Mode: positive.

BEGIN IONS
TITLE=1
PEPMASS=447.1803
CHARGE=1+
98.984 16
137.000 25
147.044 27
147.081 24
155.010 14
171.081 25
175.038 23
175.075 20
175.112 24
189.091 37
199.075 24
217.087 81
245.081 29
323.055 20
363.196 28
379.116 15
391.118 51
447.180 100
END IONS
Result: Ion C27H27O6+, likely [M+H]+ of C27H26O6; structure open. tR 786 s.
Structure candidates for C27H26O6 [M+H]+, most likely first: 0.26 Aspulvinone B1, CC(C)=CCc1cc(C=C2OC(=O)C(c3cc4c(cc3O)OC(C)(C)C=C4)=C2O)ccc1O; 0.06 CC1(C)C=Cc2cc(C3=C(O)C(=Cc4ccc5c(c4)CCC(C)(C)O5)OC3=O)c(O)cc2O1 (in silico); 0.68 something else
Peak assignments: 447.180 = C27H27O6+ (precursor); 391.118 = C23H19O6+ loss of C4H8; 363.196 = C24H27O3+ loss of C3O3; 323.055 = C18H11O6+; 245.081 = C14H13O4+; 217.087 = C13H13O3+; 199.075 = C13H11O2+; 189.091 = C12H13O2+; 175.112 = C12H15O+; 175.075 = C11H11O2+; 175.038 = C10H7O3+; 171.081 = C12H11O+; 147.081 = C10H11O+; 147.044 = C9H7O2+

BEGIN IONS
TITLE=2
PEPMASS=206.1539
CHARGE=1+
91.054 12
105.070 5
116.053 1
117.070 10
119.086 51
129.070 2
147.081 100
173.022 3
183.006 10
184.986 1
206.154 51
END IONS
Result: Ion formula C13H20NO+; adduct and structure open. tR 460 s.
Structure candidates, most likely first: 0.13 CC(=O)c1ccc(CC[N+](C)(C)C)cc1 as [M]+ (in silico); 0.13 CCCNC1CCc2c(O)cccc2C1 as [M+H]+; 0.74 something else
Peak assignments: 206.154 = C13H20NO+ (precursor); 147.081 = C10H11O+ loss of C3H9N; 119.086 = C9H11+ loss of C4H9NO; 117.070 = C9H9+ loss of C4H11NO; 105.070 = C8H9+; 91.054 = C7H7+

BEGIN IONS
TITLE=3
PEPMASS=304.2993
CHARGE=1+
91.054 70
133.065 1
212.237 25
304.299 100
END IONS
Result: Ion formula C21H38N+; adduct and structure open. Likely class: Benzene and substituted derivatives. tR 614 s.
Peak assignments: 304.299 = C21H38N+ (precursor); 212.237 = C14H30N+ loss of C7H8; 91.054 = C7H7+

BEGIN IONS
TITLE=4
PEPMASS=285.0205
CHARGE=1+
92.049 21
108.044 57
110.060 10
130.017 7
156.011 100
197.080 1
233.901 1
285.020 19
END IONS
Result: Sulfachloropyridazine, C10H9ClN4O2S, [M+H]+, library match (level 2). SMILES Nc1ccc(S(=O)(=O)Nc2ccc(Cl)nn2)cc1. tR 540 s.
Peak assignments: 285.020 = C10H10ClN4O2S+ (precursor); 156.011 = C6H6NO2S+ (piece *S(=O)(=O)c1ccc(N)cc1); 130.017 = C4H5ClN3+ (piece *Nc1ccc(Cl)nn1); 110.060 = C6H8NO+; 108.044 = C6H6NO+; 92.049 = C6H6N+ (piece *c1ccc(N)cc1)

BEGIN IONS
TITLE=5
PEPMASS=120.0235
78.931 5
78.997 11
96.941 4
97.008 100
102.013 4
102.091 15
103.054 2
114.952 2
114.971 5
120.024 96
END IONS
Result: No confident match or formula. tR 119 s.

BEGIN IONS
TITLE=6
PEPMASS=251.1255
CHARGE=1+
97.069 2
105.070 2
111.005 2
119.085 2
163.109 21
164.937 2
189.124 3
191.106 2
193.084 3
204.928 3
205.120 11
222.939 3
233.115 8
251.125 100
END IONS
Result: Ion C12H20NaO4+, likely [M+Na]+ of C12H20O4; structure open. tR 550 s.
Peak assignments: 251.125 = C12H20NaO4+ (precursor); 233.115 = C12H18NaO3+ loss of H2O; 205.120 = C11H18NaO2+ loss of CH2O2; 193.084 = C9H14NaO3+ loss of C3H6O; 191.106 = C12H15O2+ loss of H5NaO2; 189.124 = C11H18NaO+ loss of CH2O3; 163.109 = C9H16NaO+ loss of C3H4O3; 119.085 = C9H11+; 111.005 = C3H4NaO3+; 105.070 = C8H9+

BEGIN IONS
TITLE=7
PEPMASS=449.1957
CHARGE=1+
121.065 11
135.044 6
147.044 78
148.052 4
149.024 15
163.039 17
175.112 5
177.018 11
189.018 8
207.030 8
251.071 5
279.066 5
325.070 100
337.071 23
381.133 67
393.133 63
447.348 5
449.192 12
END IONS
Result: Ion C27H29O6+, likely [M+H]+ of C27H28O6; structure open. tR 796 s.
Structure candidates for C27H28O6 [M+H]+, most likely first: 0.26 Aspulvinone O, CC(C)=CCc1cc(C=C2OC(=O)C(c3cc(CC=C(C)C)c(O)cc3O)=C2O)ccc1O; 0.03 CC(C)=CCc1cc(C=C2OC(=O)C(c3cc4c(cc3O)OC(C)(C)CC4)=C2O)ccc1O; 0.03 CC(C)=CCc1cc(C2=C(O)C(=Cc3cc(CC=C(C)C)c(O)cc3O)OC2=O)ccc1O (in silico); 0.68 something else
Peak assignments: 449.192 = C27H29O6+ (precursor); 393.133 = C23H21O6+ loss of C4H8; 381.133 = C22H21O6+ loss of C5H8; 337.071 = C19H13O6+; 325.070 = C18H13O6+; 279.066 = C17H11O4+; 251.071 = C16H11O3+; 207.030 = C10H7O5+; 177.018 = C9H5O4+; 175.112 = C12H15O+; 163.039 = C9H7O3+; 149.024 = C8H5O3+; 147.044 = C9H7O2+; 135.044 = C8H7O2+; 121.065 = C8H9O+

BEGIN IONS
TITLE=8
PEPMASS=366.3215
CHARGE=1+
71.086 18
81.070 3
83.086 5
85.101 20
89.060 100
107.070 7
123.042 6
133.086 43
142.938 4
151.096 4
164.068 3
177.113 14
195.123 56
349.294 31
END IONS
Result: Ion C19H44NO5+, likely [M+NH4]+ of C19H40O5; structure open. tR 778 s.
Structure candidates for C19H40O5 [M+NH4]+, most likely first: 0.49 2-[2-[2-(2-undecoxyethoxy)ethoxy]ethoxy]ethanol, CCCCCCCCCCCOCCOCCOCCOCCO; 0.51 something else
Peak assignments: 349.294 = C19H41O5+ loss of NH3; 195.123 = C8H19O5+; 107.070 = C4H11O3+; 85.101 = C6H13+; 83.086 = C6H11+; 71.086 = C5H11+

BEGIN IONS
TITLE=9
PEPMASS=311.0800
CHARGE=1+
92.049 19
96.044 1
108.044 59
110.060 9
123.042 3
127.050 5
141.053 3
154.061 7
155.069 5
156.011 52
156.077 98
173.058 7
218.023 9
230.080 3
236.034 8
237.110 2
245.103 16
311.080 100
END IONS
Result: Level 2: Sulfadimethoxine | C12H14N4O4S | [M+H]+ | c1cc(S(=O)(=O)Nc2cc(OC)nc(OC)n2)ccc1N Ambiguous: Sulfadoxine (COc1ncnc(NS(=O)(=O)c2ccc(N)cc2)c1OC) fits too. tR 571 s.
Peak assignments: 311.080 = C12H15N4O4S+ (precursor); 245.103 = C12H13N4O2+ loss of H2O2S; 218.023 = C6H8N3O4S+ loss of C6H7N; 156.077 = C6H10N3O2+; 156.011 = C6H6NO2S+; 155.069 = C8H11O3+; 154.061 = C6H8N3O2+; 127.050 = C5H7N2O2+; 110.060 = C6H8NO+; 108.044 = C6H6NO+; 92.049 = C6H6N+

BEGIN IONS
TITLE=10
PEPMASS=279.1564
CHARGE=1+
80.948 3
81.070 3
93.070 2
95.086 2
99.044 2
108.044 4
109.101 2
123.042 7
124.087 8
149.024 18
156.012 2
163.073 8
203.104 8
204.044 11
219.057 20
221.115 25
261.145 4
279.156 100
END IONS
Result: Ion C14H24NaO4+, likely [M+Na]+ of C14H24O4; structure open. tR 604 s.
Peak assignments: 279.156 = C14H24NaO4+ (precursor); 261.145 = C14H22NaO3+ loss of H2O; 221.115 = C11H18NaO3+ loss of C3H6O; 203.104 = C11H16NaO2+ loss of C3H8O2; 163.073 = C8H12NaO2+; 123.042 = C5H8NaO2+; 109.101 = C8H13+; 99.044 = C5H7O2+; 95.086 = C7H11+; 93.070 = C7H9+; 81.070 = C6H9+

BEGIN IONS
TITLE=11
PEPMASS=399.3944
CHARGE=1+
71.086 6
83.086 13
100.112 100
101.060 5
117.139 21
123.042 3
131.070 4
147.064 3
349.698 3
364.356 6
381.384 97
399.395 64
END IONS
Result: Ion C24H51N2O2+, likely [M+H]+ of C24H50N2O2; structure open. Likely class: Fatty Acyls. tR 585 s.
Structure candidates for C24H50N2O2 [M+H]+, most likely first: 0.30 N-(6-aminohexyl)-12-hydroxyoctadecanamide, CCCCCCC(O)CCCCCCCCCCC(=O)NCCCCCCN; 0.04 CCCCCCCCCCCCCCCC(O)CC(=O)NCCCCCCN (in silico); 0.03 CCCCCCCCC(O)CCCCCCCCC(=O)NCCCCCCN (in silico); 0.63 something else
Peak assignments: 399.395 = C24H51N2O2+ (precursor); 381.384 = C24H49N2O+ loss of H2O; 117.139 = C6H17N2+; 101.060 = C5H9O2+; 100.112 = C6H14N+; 83.086 = C6H11+; 71.086 = C5H11+

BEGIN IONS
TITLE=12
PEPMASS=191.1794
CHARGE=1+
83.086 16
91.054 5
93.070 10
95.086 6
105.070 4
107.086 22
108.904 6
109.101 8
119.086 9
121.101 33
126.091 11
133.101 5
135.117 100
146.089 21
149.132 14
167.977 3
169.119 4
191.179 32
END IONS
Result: Ion formula C14H23+; adduct and structure open. tR 674 s.
Peak assignments: 191.179 = C14H23+ (precursor); 149.132 = C11H17+ loss of C3H6; 135.117 = C10H15+ loss of C4H8; 133.101 = C10H13+ loss of C4H10; 121.101 = C9H13+ loss of C5H10; 119.086 = C9H11+ loss of C5H12; 109.101 = C8H13+ loss of C6H10; 107.086 = C8H11+ loss of C6H12; 95.086 = C7H11+ loss of C7H12; 93.070 = C7H9+ loss of C7H14; 91.054 = C7H7+; 83.086 = C6H11+

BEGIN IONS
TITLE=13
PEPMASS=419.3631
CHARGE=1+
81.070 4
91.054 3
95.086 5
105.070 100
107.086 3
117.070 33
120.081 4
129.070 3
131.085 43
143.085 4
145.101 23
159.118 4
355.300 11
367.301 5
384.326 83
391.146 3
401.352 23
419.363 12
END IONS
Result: Ion C26H47N2O2+, likely [M+H]+ of C26H46N2O2; structure open. tR 588 s.
Peak assignments: 419.363 = C26H47N2O2+ (precursor); 401.352 = C26H45N2O+ loss of H2O; 384.326 = C26H42NO+ loss of H2O + NH3; 355.300 = C25H39O+ loss of CH8N2O; 145.101 = C11H13+; 143.085 = C11H11+; 131.085 = C10H11+; 120.081 = C8H10N+; 117.070 = C9H9+; 105.070 = C8H9+; 95.086 = C7H11+; 81.070 = C6H9+

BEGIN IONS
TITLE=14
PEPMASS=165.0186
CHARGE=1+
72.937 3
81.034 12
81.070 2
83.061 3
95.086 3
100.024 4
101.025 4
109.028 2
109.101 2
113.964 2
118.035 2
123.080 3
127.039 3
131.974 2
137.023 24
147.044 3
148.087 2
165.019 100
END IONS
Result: Ion formula C8H5O4+; adduct and structure open. tR 705 s.
Peak assignments: 165.019 = C8H5O4+ (precursor); 137.023 = C7H5O3+ loss of CO; 109.028 = C6H5O2+ loss of C2O2; 81.034 = C5H5O+ loss of C3O3

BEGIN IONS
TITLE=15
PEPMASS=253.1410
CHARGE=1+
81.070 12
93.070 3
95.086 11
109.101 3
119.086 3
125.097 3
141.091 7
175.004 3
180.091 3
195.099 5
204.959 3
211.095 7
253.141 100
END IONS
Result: Ion C12H22NaO4+, likely [M+Na]+ of C12H22O4; structure open. tR 691 s.
Structure candidates for C12H22O4 [M+Na]+, most likely first: 0.24 Dodecanedioic acid, O=C(O)CCCCCCCCCCC(=O)O; 0.76 something else
Peak assignments: 253.141 = C12H22NaO4+ (precursor); 211.095 = C9H16NaO4+ loss of C3H6; 195.099 = C9H16NaO3+ loss of C3H6O; 141.091 = C8H13O2+; 125.097 = C8H13O+; 119.086 = C9H11+; 109.101 = C8H13+; 95.086 = C7H11+; 93.070 = C7H9+; 81.070 = C6H9+

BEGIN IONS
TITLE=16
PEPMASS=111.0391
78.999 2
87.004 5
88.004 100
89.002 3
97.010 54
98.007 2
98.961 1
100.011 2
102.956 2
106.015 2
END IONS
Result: Unknown. tR 704 s.

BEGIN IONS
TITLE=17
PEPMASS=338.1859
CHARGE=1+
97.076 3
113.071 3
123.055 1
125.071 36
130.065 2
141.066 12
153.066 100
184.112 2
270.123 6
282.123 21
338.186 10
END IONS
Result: Ion C20H24N3O2+, likely [M+H]+ of C20H23N3O2; structure open. tR 735 s.
Structure candidates for C20H23N3O2 [M+H]+, most likely first: 0.50 Astepyrazinol A, COc1nc(C)c(=O)[nH]c1Cc1c[nH]c2c(CC=C(C)C)cccc12; 0.50 something else
Peak assignments: 338.186 = C20H24N3O2+ (precursor); 282.123 = C16H16N3O2+ loss of C4H8; 270.123 = C15H16N3O2+ loss of C5H8; 153.066 = C7H9N2O2+; 141.066 = C6H9N2O2+; 125.071 = C6H9N2O+

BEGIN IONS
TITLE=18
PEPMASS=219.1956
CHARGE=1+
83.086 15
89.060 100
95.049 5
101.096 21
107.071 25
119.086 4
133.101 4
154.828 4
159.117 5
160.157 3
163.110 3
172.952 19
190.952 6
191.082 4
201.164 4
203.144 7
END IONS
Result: Ion C12H27O3+, likely [M+H]+ of C12H26O3; structure open. tR 711 s.
Peak assignments: 107.071 = C4H11O3+; 101.096 = C6H13O+; 83.086 = C6H11+

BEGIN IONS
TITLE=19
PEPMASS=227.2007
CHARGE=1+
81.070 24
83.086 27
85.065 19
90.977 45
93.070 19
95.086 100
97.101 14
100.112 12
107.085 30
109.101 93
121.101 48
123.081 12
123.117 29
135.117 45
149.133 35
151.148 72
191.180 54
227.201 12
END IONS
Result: Ion C14H27O2+, likely [M+H]+ of C14H26O2; structure open. tR 688 s.
Peak assignments: 227.201 = C14H27O2+ (precursor); 191.180 = C14H23+ loss of 2 H2O; 151.148 = C11H19+ loss of C3H8O2; 149.133 = C11H17+ loss of C3H10O2; 123.117 = C9H15+; 123.081 = C8H11O+; 121.101 = C9H13+; 109.101 = C8H13+; 107.085 = C8H11+; 97.101 = C7H13+; 95.086 = C7H11+; 93.070 = C7H9+; 85.065 = C5H9O+; 83.086 = C6H11+; 81.070 = C6H9+

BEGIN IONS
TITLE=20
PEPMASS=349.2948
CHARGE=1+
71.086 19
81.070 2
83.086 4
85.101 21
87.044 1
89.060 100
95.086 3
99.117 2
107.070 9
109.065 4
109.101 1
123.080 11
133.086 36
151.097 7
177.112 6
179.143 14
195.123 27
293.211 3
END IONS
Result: Ion C19H41O5+, likely [M+H]+ of C19H40O5; structure open. tR 777 s.
Structure candidates for C19H40O5 [M+H]+, most likely first: 0.30 2-[2-[2-(2-undecoxyethoxy)ethoxy]ethoxy]ethanol, CCCCCCCCCCCOCCOCCOCCOCCO; 0.06 2-[2-[2-[2-(3-methyldecoxy)ethoxy]ethoxy]ethoxy]ethanol, CCCCCCCC(C)CCOCCOCCOCCOCCO; 0.05 2-[2-[2-[2-(2-methyldecoxy)ethoxy]ethoxy]ethoxy]ethanol, CCCCCCCCC(C)COCCOCCOCCOCCO; 0.04 2-[2-[2-[2-(9-methyldecoxy)ethoxy]ethoxy]ethoxy]ethanol, CC(C)CCCCCCCCOCCOCCOCCOCCO; 0.03 2-[2-[2-[2-(4-methyldecoxy)ethoxy]ethoxy]ethoxy]ethanol, CCCCCCC(C)CCCOCCOCCOCCOCCO; 0.52 something else
Peak assignments: 195.123 = C8H19O5+; 179.143 = C12H19O+; 151.097 = C6H15O4+; 123.080 = C8H11O+; 107.070 = C4H11O3+; 85.101 = C6H13+; 71.086 = C5H11+

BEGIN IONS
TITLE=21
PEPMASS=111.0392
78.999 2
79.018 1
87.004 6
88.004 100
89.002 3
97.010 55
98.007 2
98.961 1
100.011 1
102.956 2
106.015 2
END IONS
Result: Unassigned. tR 666 s.

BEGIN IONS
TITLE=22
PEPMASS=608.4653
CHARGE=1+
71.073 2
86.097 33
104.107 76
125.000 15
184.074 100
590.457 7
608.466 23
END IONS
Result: Level 3: LPC 24:0 | C32H66NO7P | [M+H]+. tR 771 s.
Peak assignments: 608.466 = C32H67NO7P+ (precursor); 184.074 = C5H15NO4P+; 125.000 = C2H6O4P+; 104.107 = C5H14NO+; 86.097 = C5H12N+

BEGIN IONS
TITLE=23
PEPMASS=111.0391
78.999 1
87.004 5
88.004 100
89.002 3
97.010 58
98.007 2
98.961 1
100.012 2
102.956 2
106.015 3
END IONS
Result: No annotation. tR 713 s.

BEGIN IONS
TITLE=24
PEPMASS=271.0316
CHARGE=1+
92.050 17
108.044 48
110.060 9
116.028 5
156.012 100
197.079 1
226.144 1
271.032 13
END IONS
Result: Level 2: sulfamethizole | C9H10N4O2S2 | [M+H]+ | Cc1nnc(NS(=O)(=O)c2ccc(N)cc2)s1. tR 516 s.
Peak assignments: 271.032 = C9H11N4O2S2+ (precursor); 156.012 = C6H6NO2S+ (piece *S(=O)(=O)c1ccc(N)cc1); 116.028 = C3H6N3S+; 110.060 = C6H8NO+; 108.044 = C6H6NO+; 92.050 = C6H6N+ (piece *c1ccc(N)cc1)

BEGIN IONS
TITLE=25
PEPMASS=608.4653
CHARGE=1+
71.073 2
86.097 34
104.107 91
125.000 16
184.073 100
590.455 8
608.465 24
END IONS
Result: [M+H]+ of LPC 24:0, C32H66NO7P (rule-based lipid annotation). tR 744 s.
Peak assignments: 608.465 = C32H67NO7P+ (precursor); 590.455 = C32H65NO6P+ loss of H2O; 184.073 = C5H15NO4P+; 125.000 = C2H6O4P+; 104.107 = C5H14NO+; 86.097 = C5H12N+

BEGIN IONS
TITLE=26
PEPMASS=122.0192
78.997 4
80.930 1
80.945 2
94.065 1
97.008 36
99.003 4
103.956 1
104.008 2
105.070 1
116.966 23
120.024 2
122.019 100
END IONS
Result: Unknown. tR 167 s.

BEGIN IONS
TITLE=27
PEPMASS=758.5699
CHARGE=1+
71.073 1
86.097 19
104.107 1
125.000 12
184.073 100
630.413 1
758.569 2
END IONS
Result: Fragments are those of a phosphatidylcholine. Mass fits PC 34:2, C42H80NO8P, as [M+H]+. tR 780 s.
Peak assignments: 758.569 = C42H81NO8P+ (precursor); 184.073 = C5H15NO4P+; 125.000 = C2H6O4P+; 86.097 = C5H12N+

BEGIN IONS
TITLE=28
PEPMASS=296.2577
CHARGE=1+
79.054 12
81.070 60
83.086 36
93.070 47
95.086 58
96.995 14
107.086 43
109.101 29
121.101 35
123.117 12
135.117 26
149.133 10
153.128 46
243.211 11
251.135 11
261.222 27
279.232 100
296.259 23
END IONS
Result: Ion formula C18H34NO2+; adduct and structure open. tR 746 s.
Peak assignments: 296.259 = C18H34NO2+ (precursor); 279.232 = C18H31O2+ loss of NH3; 261.222 = C18H29O+ loss of H2O + NH3; 243.211 = C18H27+ loss of 2 H2O + NH3; 153.128 = C10H17O+; 149.133 = C11H17+; 135.117 = C10H15+; 123.117 = C9H15+; 121.101 = C9H13+; 109.101 = C8H13+; 107.086 = C8H11+; 95.086 = C7H11+; 93.070 = C7H9+; 83.086 = C6H11+; 81.070 = C6H9+; 79.054 = C6H7+

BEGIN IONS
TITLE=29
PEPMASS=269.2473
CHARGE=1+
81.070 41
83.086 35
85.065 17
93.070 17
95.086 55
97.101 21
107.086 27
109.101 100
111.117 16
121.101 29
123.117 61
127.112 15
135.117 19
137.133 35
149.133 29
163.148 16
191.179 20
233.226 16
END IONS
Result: Ion C17H33O2+, likely [M+H]+ of C17H32O2; structure open. tR 755 s.
Structure candidates for C17H32O2 [M+H]+, most likely first: 0.16 CC(O)CC1C(C)(O)CCC2C(C)(C)CCCC21C; 0.84 something else
Peak assignments: 233.226 = C17H29+ loss of 2 H2O; 191.179 = C14H23+ loss of C3H10O2; 137.133 = C10H17+; 135.117 = C10H15+; 127.112 = C8H15O+; 123.117 = C9H15+; 121.101 = C9H13+; 111.117 = C8H15+; 109.101 = C8H13+; 107.086 = C8H11+; 97.101 = C7H13+; 95.086 = C7H11+; 93.070 = C7H9+; 85.065 = C5H9O+; 83.086 = C6H11+; 81.070 = C6H9+

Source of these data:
Mass spectrometer: Q Exactive
Study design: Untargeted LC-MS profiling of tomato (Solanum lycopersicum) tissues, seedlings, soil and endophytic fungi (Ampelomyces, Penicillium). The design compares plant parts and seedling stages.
Sample metadata: run type: blank; method: Scherzo column, positive ESI, Q Exactive
Data set: Tomato Endophyte Positive Mode
MassIVE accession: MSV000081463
